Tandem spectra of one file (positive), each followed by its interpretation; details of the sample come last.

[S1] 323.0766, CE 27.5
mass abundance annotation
85.0291 7 C4H5O2+
103.0548 8 C8H7+
115.0548 7 C9H7+
131.0494 22 C9H7O+
135.0444 16 C8H7O2+
137.0235 13 C7H5O3+
141.0702 8 C11H9+
147.0441 11 C9H7O2+
149.0599 13 C9H9O2+
159.0443 11 C10H7O2+
161.0233 9 C9H5O3+
163.0392 64 C9H7O3+
169.0650 12 C12H9O+
173.0598 9 C11H9O2+
175.0392 14 C10H7O3+
177.0549 48 C10H9O3+
185.0596 8 C12H9O2+
187.0383 9 C11H7O3+
189.0551 19 C11H9O3+
193.0500 11 C10H9O4+
197.0600 16 C13H9O2+
201.0548 21 C12H9O3+
203.0341 10 C11H7O4+
205.0498 100 C11H9O4+
207.0293 12 C10H7O5+
213.0549 15 C13H9O3+
215.0705 13 C13H11O3+
217.0497 37 C12H9O4+
229.0499 12 C13H9O4+ (C2H6O4 lost)
231.0654 13 C13H11O4+ (C2H4O4 lost)
241.0492 7 C14H9O4+ (CH6O4 lost)
243.0660 7 C14H11O4+ (CH4O4 lost)
245.0447 13 C13H9O5+ (C2H6O3 lost)
259.0597 18 C14H11O5+ (CH2O2 + H2O lost)
277.0713 14 C14H13O6+ (CH2O2 lost)
323.0759 32 precursor
Call: Ion C15H15O8+, likely [M+H]+ of C15H14O8; structure open.

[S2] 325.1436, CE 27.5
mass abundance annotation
57.0706 4
81.0705 3
91.0549 96 C7H7+
103.0547 5 C8H7+
105.0702 13 C8H9+
115.0540 3
131.0494 6 C9H7O+
149.0230 4
159.0445 5 C10H7O2+
165.0699 6 C13H9+
166.0778 11 C13H10+•
177.0557 4 C10H9O3+
178.0782 6
179.0858 8 C14H11+
181.1014 10 C14H13+
189.0548 21 C11H9O3+
189.0911 5 C12H13O2+
190.0776 3
191.0855 9 C15H11+
193.0498 7 C10H9O4+
194.0725 7
201.0911 6 C13H13O2+
203.0708 6 C12H11O3+
209.0956 9 C15H13O+
219.0805 6 C16H11O+
224.0833 4
229.0864 19 C14H13O3+ (C6H8O lost)
237.0913 12 C16H13O2+ (C4H8O2 lost)
239.1065 7 C16H15O2+ (C4H6O2 lost)
241.1223 3
249.0905 4 C17H13O2+ (C3H8O2 lost)
267.1017 100 C17H15O3+ (C3H6O lost)
281.1173 3
281.1532 8 C19H21O2+ (CO2 lost)
307.1329 56 C20H19O3+ (H2O lost)
325.1429 66 precursor
Call: Ion formula C20H21O4+; adduct and structure open.

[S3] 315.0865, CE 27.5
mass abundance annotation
65.0394 1
67.0552 1
79.0550 2
93.0341 2
110.0369 2
121.0290 2
123.0443 1
138.0313 23 C7H6O3+•
151.0392 42 C8H7O3+
153.0547 100 C8H9O3+
175.0392 3
213.0551 3
227.0701 1
243.0653 2
255.0655 4
259.0969 4 C15H15O4+ (C2O2 lost)
283.0598 1
287.0915 2
315.0858 5 precursor
Call: Ion C17H15O6+, likely [M+H]+ of C17H14O6; structure open.

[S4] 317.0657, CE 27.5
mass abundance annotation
65.0392 1
68.9978 1
72.0815 1
92.0264 3 C6H4O+•
93.0341 3 C6H5O+
121.0286 2 C7H5O2+
126.0312 1
137.0233 1
139.0388 1 C7H7O3+
151.0389 1 C8H7O3+
153.0184 16 C7H5O4+
165.0182 1 C8H5O4+
173.0596 1
183.0289 1
190.0630 1
200.0464 1
201.0549 1 C12H9O3+
203.0346 1 C11H7O4+
217.0503 3 C12H9O4+
218.0574 1
228.0420 4 C13H8O4+•
229.0498 7 C13H9O4+ (C3H4O3 lost)
231.0292 1 C12H7O5+ (C4H6O2 lost)
245.0449 3 C13H9O5+ (C3H4O2 lost)
246.0527 3 C13H10O5+•
256.0376 1
257.0446 4 C14H9O5+ (C2H4O2 lost)
260.0326 1
273.0394 3 C14H9O6+ (C2H4O lost)
274.0472 7 C14H10O6+•
274.0750 1
284.0314 1
285.0396 8 C15H9O6+ (CH4O lost)
302.0422 20 C15H10O7+•
317.0657 100 precursor
Call: Ion formula C16H13O7+; adduct and structure open. Class: Flavonoids.

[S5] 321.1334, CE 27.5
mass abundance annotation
55.0187 3
67.0551 3
69.0706 2
79.0549 10 C6H7+
81.0706 5 C6H9+
91.0548 3
93.0704 4
95.0497 5 C6H7O+
95.0860 2
97.0651 2
99.0445 4
103.0547 5 C8H7+
105.0703 32 C8H9+
107.0496 19 C7H7O+
107.0860 2
111.0444 3
115.0546 6 C9H7+
118.0418 2
119.0855 2
121.0649 5 C8H9O+
123.0443 55 C7H7O2+
124.0524 2
125.0602 3
127.0389 4
131.0492 3
133.0650 30 C9H9O+
139.0750 2
143.0602 2
149.0598 12 C9H9O2+
161.0598 46 C10H9O2+
167.0704 100 C9H11O3+
191.0705 2
193.0860 20 C11H13O3+
219.1013 2
303.1229 3
321.1339 9 precursor
Call: Ion formula C17H21O6+; adduct and structure open.

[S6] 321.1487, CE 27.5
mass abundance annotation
69.0707 3 C5H9+
91.0549 12 C7H7+
103.0547 5 C8H7+
105.0339 3 C7H5O+
105.0704 3 C8H9+
115.0545 3 C9H7+
131.0493 3 C9H7O+
155.0853 4 C12H11+
161.0599 4 C10H9O2+
165.0700 4 C13H9+
166.0779 5 C13H10+•
173.0601 4 C11H9O2+
175.0758 3 C11H11O2+
178.0778 5 C14H10+•
179.0858 3 C14H11+
181.1013 5 C14H13+
183.0807 9 C13H11O+
187.0756 4 C12H11O2+
189.0547 3 C11H9O3+
191.0855 4 C15H11+
197.0958 4 C14H13O+
201.0548 5 C12H9O3+
203.1069 6 C13H15O2+
209.0963 3 C15H13O+
211.0754 7 C14H11O2+
215.0703 11 C13H11O3+
215.1062 10 C14H15O2+
225.0908 3 C15H13O2+ (C6H8O lost)
237.0910 6 C16H13O2+ (C5H8O lost)
243.1015 23 C15H15O3+ (C6H6 lost)
253.0855 5 C16H13O3+ (C5H8 lost)
267.1017 21 C17H15O3+ (C4H6 lost)
279.1017 5 C18H15O3+ (C3H6 lost)
291.1022 4 C19H15O3+ (C2H6 lost)
293.1537 3 C20H21O2+ (CO lost)
321.1487 100 precursor
Call: Ion formula C21H21O3+; adduct and structure open.

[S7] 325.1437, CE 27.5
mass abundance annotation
91.0548 92 C7H7+
103.0547 5 C8H7+
105.0340 5 C7H5O+
105.0704 13 C8H9+
131.0494 6 C9H7O+
141.0703 2
149.0236 2
159.0442 5 C10H7O2+
161.0600 2
165.0698 6 C13H9+
166.0780 11 C13H10+•
175.0754 3
177.0548 3
178.0776 5
179.0858 7 C14H11+
181.1012 8 C14H13+
189.0548 18 C11H9O3+
189.0911 5 C12H13O2+
191.0858 7 C15H11+
193.0498 5 C10H9O4+
194.0728 7
201.0908 5 C13H13O2+
203.0702 5 C12H11O3+
207.0814 3
209.0967 9 C15H13O+
219.0811 3
229.0861 18 C14H13O3+ (C6H8O lost)
237.0910 12 C16H13O2+ (C4H8O2 lost)
239.1066 7 C16H15O2+ (C4H6O2 lost)
241.1224 3
249.0912 4
267.1018 100 C17H15O3+ (C3H6O lost)
281.1172 4
281.1535 6 C19H21O2+ (CO2 lost)
307.1330 56 C20H19O3+ (H2O lost)
325.1432 59 precursor
Call: Ion formula C20H21O4+; adduct and structure open.

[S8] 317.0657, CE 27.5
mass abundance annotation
65.0395 1 C5H5+
67.0550 1 C5H7+
81.0706 3
85.0654 2
92.0263 3 C6H4O+•
93.0342 3 C6H5O+
93.0704 2
95.0861 2
107.0859 1
109.0286 1 C6H5O2+
109.1017 2
121.0286 2 C7H5O2+
126.0317 1
137.0597 2 C8H9O2+
138.0312 2
139.0390 2 C7H7O3+
151.0387 1 C8H7O3+
153.0184 17 C7H5O4+
153.0547 11 C8H9O3+
201.0542 2 C12H9O3+
203.0349 2 C11H7O4+
217.0501 3 C12H9O4+
218.0573 1
228.0414 5 C13H8O4+•
229.0495 8 C13H9O4+ (C3H4O3 lost)
245.0446 3 C13H9O5+ (C3H4O2 lost)
246.0525 4 C13H10O5+•
257.0444 5 C14H9O5+ (C2H4O2 lost)
273.0396 4 C14H9O6+ (C2H4O lost)
273.0756 6 C15H13O5+ (CO2 lost)
274.0473 8 C14H10O6+•
285.0393 8 C15H9O6+ (CH4O lost)
289.0693 2
299.0547 2 C16H11O6+ (H2O lost)
302.0421 21 C15H10O7+•
317.0656 100 precursor
Call: Ion formula C16H13O7+; adduct and structure open.

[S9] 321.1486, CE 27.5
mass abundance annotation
69.0708 4 C5H9+
91.0549 13 C7H7+
103.0548 6 C8H7+
105.0340 3 C7H5O+
131.0493 3 C9H7O+
155.0857 5 C12H11+
161.0597 4 C10H9O2+
165.0702 4 C13H9+
166.0781 7 C13H10+•
173.0600 4 C11H9O2+
175.0754 3 C11H11O2+
178.0779 6 C14H10+•
179.0856 5 C14H11+
181.1014 5 C14H13+
183.0806 9 C13H11O+
187.0761 4 C12H11O2+
189.0543 4 C11H9O3+
191.0858 4 C15H11+
197.0969 4 C14H13O+
201.0549 5 C12H9O3+
203.1069 5 C13H15O2+
209.0961 4 C15H13O+
211.0757 9 C14H11O2+
215.0705 13 C13H11O3+
215.1064 10 C14H15O2+
225.0914 4 C15H13O2+ (C6H8O lost)
235.0754 3 C16H11O2+ (C5H10O lost)
237.0908 7 C16H13O2+ (C5H8O lost)
243.1014 23 C15H15O3+ (C6H6 lost)
253.0856 5 C16H13O3+ (C5H8 lost)
267.1020 19 C17H15O3+ (C4H6 lost)
279.1026 5 C18H15O3+ (C3H6 lost)
291.1019 4 C19H15O3+ (C2H6 lost)
293.1532 4 C20H21O2+ (CO lost)
303.1377 3 C21H19O2+ (H2O lost)
321.1487 100 precursor
Call: Ion formula C21H21O3+; adduct and structure open.

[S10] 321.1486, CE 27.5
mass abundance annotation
69.0707 3 C5H9+
91.0548 13 C7H7+
103.0547 5 C8H7+
105.0339 4 C7H5O+
129.0699 3 C10H9+
131.0494 3 C9H7O+
141.0697 3 C11H9+
155.0854 4 C12H11+
161.0597 3 C10H9O2+
165.0698 5 C13H9+
166.0780 5 C13H10+•
173.0596 4 C11H9O2+
178.0778 5 C14H10+•
179.0853 3 C14H11+
181.1014 5 C14H13+
183.0806 8 C13H11O+
187.0753 3 C12H11O2+
189.0548 4 C11H9O3+
191.0856 4 C15H11+
197.0961 4 C14H13O+
201.0546 6 C12H9O3+
203.1067 5 C13H15O2+
209.0963 3 C15H13O+
211.0756 8 C14H11O2+
215.0703 10 C13H11O3+
215.1061 10 C14H15O2+
225.0912 3 C15H13O2+ (C6H8O lost)
237.0912 7 C16H13O2+ (C5H8O lost)
243.1013 25 C15H15O3+ (C6H6 lost)
251.1068 4 C17H15O2+ (C4H6O lost)
253.0855 5 C16H13O3+ (C5H8 lost)
267.1017 18 C17H15O3+ (C4H6 lost)
279.1021 6 C18H15O3+ (C3H6 lost)
291.1019 5 C19H15O3+ (C2H6 lost)
293.1536 5 C20H21O2+ (CO lost)
321.1485 100 precursor
Call: Ion formula C21H21O3+; adduct and structure open.

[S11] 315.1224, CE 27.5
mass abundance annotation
79.0550 9 C6H7+
81.0706 3
91.0548 2
94.0420 2
95.0497 2
103.0547 2
107.0494 4 C7H7O+
109.0652 10 C7H9O+
121.0651 7 C8H9O+
125.0598 2
131.0495 2
133.0652 2
137.0598 100 C8H9O2+
138.0311 2
139.0757 3
146.0364 4
147.0443 4 C9H7O2+
148.0519 2
149.0598 6 C9H9O2+
151.0391 5 C8H7O3+
152.0474 2
153.0548 10 C8H9O3+
161.0599 43 C10H9O2+
167.0706 6 C9H11O3+
176.0470 7
177.0548 20 C10H9O3+
191.0703 61 C11H11O3+
192.0782 54 C11H12O3+•
240.0782 2
253.0866 2
255.1017 3
269.0809 3
283.0962 5 C17H15O4+ (CH4O lost)
284.1043 4
297.1122 2
315.1221 40 precursor
Call: Ion formula C18H19O5+; adduct and structure open.
Chance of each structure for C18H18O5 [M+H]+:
0.08 COc1ccc2c(c1)OC1c3cc(OC)c(OC)cc3OCC21
0.06 3,4,9-Trimethoxypterocarpan, COc1ccc2c(c1)OC1c3ccc(OC)c(OC)c3OCC21
0.86 not listed

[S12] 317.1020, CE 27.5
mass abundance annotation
65.0394 7 C5H5+
67.0551 3
81.0340 2
81.0705 2
91.0549 4 C7H7+
93.0341 11 C6H5O+
95.0498 5 C6H7O+
109.0290 6 C6H5O2+
111.0446 9 C6H7O2+
119.0496 3
121.0651 3
123.0444 22 C7H7O2+
125.0601 13 C7H9O2+
126.0315 10 C6H6O3+•
133.0286 21 C8H5O2+
133.0648 3
137.0599 16 C8H9O2+
141.0547 6 C7H9O3+
149.0599 3
151.0390 5 C8H7O3+
152.0107 4
153.0548 17 C8H9O3+
154.0261 8
155.0340 11 C7H7O4+
161.0600 39 C10H9O2+
163.0752 3
165.0554 5 C9H9O3+
167.0341 12 C8H7O4+
169.0498 100 C8H9O4+
177.0548 7 C10H9O3+
193.0499 16 C10H9O4+
285.0758 3
289.1065 3
299.0921 2
302.0415 5
317.1022 28 precursor
Call: Ion C17H17O6+, likely [M+H]+ of C17H16O6; structure open.

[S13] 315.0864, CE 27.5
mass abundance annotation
119.0494 1
121.0651 2 C8H9O+
124.0158 2
128.0626 1
133.0285 5 C8H5O2+
135.0443 1
139.0393 1
148.0520 19 C9H8O2+•
149.0603 1
151.0389 1
152.0105 16 C7H4O4+•
153.0184 1
163.0393 1
167.0341 8 C8H7O4+
170.0209 3
175.0391 3 C10H7O3+
184.0518 1
199.0757 1
201.0543 1
212.0466 1
213.0545 2 C13H9O3+
227.0703 1
229.0496 2 C13H9O4+ (C4H6O2 lost)
239.0341 1
240.0419 7 C14H8O4+•
241.0492 1
243.0654 2 C14H11O4+ (C3H4O2 lost)
255.0653 5 C15H11O4+ (C2H4O2 lost)
257.0446 2 C14H9O5+ (C3H6O lost)
259.0967 3 C15H15O4+ (C2O2 lost)
272.0677 3
282.0524 2
283.0616 1
287.0912 1
300.0629 38 C16H12O6+•
315.0862 100 precursor
Call: Ion C17H15O6+, likely [M+H]+ of C17H14O6; structure open.

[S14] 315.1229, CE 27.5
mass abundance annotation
56.9656 4
79.0550 5 C6H7+
81.0706 5 C6H9+
91.0549 20 C7H7+
93.0706 5 C7H9+
95.0499 5 C6H7O+
98.9761 5
105.0704 5 C8H9+
121.0651 44 C8H9O+
135.0804 4 C9H11O+
137.0600 6 C8H9O2+
139.0755 8 C8H11O2+
151.0398 5 C8H7O3+
151.0755 100 C9H11O2+
153.0547 6 C8H9O3+
161.0606 4
162.0313 7
163.0753 8 C10H11O2+
167.0345 4
175.0756 9 C11H11O2+
177.0552 12 C10H9O3+
197.0609 4 C13H9O2+
211.0752 4 C14H11O2+
212.0828 5
227.1057 4
240.0783 4
255.0665 4 C15H11O4+ (C3H8O lost)
255.1012 8 C16H15O3+ (C2H4O2 lost)
269.0810 8 C16H13O4+ (C2H6O lost)
283.0966 58 C17H15O4+ (CH4O lost)
284.1055 4
285.0763 4
287.1285 4
300.0627 19
300.0989 5
315.1229 42 precursor
Call: Ion formula C18H19O5+; adduct and structure open.

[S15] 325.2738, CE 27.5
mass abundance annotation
55.0551 19 C4H7+
57.0707 6 C4H9+
67.0551 17 C5H7+
69.0707 100 C5H9+
79.0550 26 C6H7+
81.0706 74 C6H9+
83.0499 5 C5H7O+
83.0864 9 C6H11+
85.0654 13 C5H9O+
91.0548 10 C7H7+
93.0704 29 C7H9+
95.0498 8 C6H7O+
95.0861 38 C7H11+
97.0654 8 C6H9O+
99.0811 8 C6H11O+
105.0704 13 C8H9+
107.0860 30 C8H11+
109.1015 25 C8H13+
111.1173 25 C8H15+
119.0858 11 C9H11+
121.1014 15 C9H13+
123.1172 15 C9H15+
133.1015 10 C10H13+
135.1170 36 C10H15+
139.1118 17 C9H15O+
145.1010 5 C11H13+
147.1170 6 C11H15+
149.1328 7 C11H17+
153.1275 21 C10H17O+
159.1169 5 C12H15+
205.0650 5
265.0869 6
289.2524 5 C20H33O+ (2 H2O lost)
293.0801 5
307.0959 8
307.2632 7 C20H35O2+ (H2O lost)
Call: Ion formula C20H37O3+; adduct and structure open.

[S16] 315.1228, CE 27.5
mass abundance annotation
65.0393 1
79.0549 2
81.0706 1
91.0549 9 C7H7+
93.0704 4 C7H9+
95.0497 2
98.9760 1
103.0546 2
105.0702 4
107.0497 1
109.0654 3
119.0606 1
121.0651 48 C8H9O+
124.0521 1
133.0652 1
135.0808 4 C9H11O+
137.0599 10 C8H9O2+
138.0312 2
139.0755 4 C8H11O2+
149.0599 100 C9H9O2+
151.0391 12 C8H7O3+
151.0755 13 C9H11O2+
153.0548 8 C8H9O3+
161.0600 7 C10H9O2+
163.0756 8 C10H11O2+
164.0832 2
167.0705 9 C9H11O3+
177.0547 31 C10H9O3+
191.0700 1
212.0829 1
227.1067 4
255.1016 2
287.1282 8 C17H19O4+ (CO lost)
297.1109 4
300.0620 6
315.1229 29 precursor
Call: Ion C18H19O5+, likely [M+H]+ of C18H18O5; structure open.

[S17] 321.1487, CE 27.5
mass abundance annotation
62.0609 6
67.0551 3 C5H7+
69.0707 3 C5H9+
91.0549 12 C7H7+
103.0547 5 C8H7+
105.0340 3 C7H5O+
105.0704 4 C8H9+
131.0494 4 C9H7O+
155.0853 4 C12H11+
161.0601 3 C10H9O2+
165.0702 4 C13H9+
166.0779 5 C13H10+•
173.0598 4 C11H9O2+
178.0780 5 C14H10+•
179.0862 3 C14H11+
181.1015 4 C14H13+
183.0806 8 C13H11O+
187.0758 3 C12H11O2+
189.0548 3 C11H9O3+
191.0856 3 C15H11+
194.0727 3 C14H10O+•
197.0962 3 C14H13O+
201.0548 4 C12H9O3+
203.1069 5 C13H15O2+
209.0965 3 C15H13O+
211.0756 8 C14H11O2+
215.0704 12 C13H11O3+
215.1062 10 C14H15O2+
237.0911 7 C16H13O2+ (C5H8O lost)
243.1014 22 C15H15O3+ (C6H6 lost)
253.0860 5 C16H13O3+ (C5H8 lost)
267.1018 17 C17H15O3+ (C4H6 lost)
279.1017 5 C18H15O3+ (C3H6 lost)
291.1014 5 C19H15O3+ (C2H6 lost)
293.1531 5 C20H21O2+ (CO lost)
321.1487 100 precursor
Call: Ion formula C21H21O3+; adduct and structure open.

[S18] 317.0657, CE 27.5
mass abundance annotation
65.0394 2 C5H5+
86.0971 2
92.0263 3 C6H4O+•
93.0341 3 C6H5O+
94.0658 2
96.0811 1
108.0814 2
110.0968 2
120.0449 2
120.0810 2
121.0288 2 C7H5O2+
136.0758 6
138.0914 2
146.0601 5
151.0391 1 C8H7O3+
153.0183 17 C7H5O4+
153.0546 4 C8H9O3+
154.0866 1
164.0708 6
166.0866 5
201.0550 2 C12H9O3+
203.0346 1 C11H7O4+
217.0500 3 C12H9O4+
218.0581 1
228.0417 4 C13H8O4+•
229.0498 7 C13H9O4+ (C3H4O3 lost)
245.0448 4 C13H9O5+ (C3H4O2 lost)
246.0523 3 C13H10O5+•
257.0446 5 C14H9O5+ (C2H4O2 lost)
273.0395 3 C14H9O6+ (C2H4O lost)
274.0471 7 C14H10O6+•
285.0397 8 C15H9O6+ (CH4O lost)
299.1029 2
299.1390 3
302.0423 22 C15H10O7+•
317.0657 100 precursor
Call: Ion formula C16H13O7+; adduct and structure open.

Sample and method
Study organism: Amorpha fruticosa
MS platform: Q Exactive
Project: Reference metabolome of Amorpha fruticosa, several tissues, redundant spectra removed
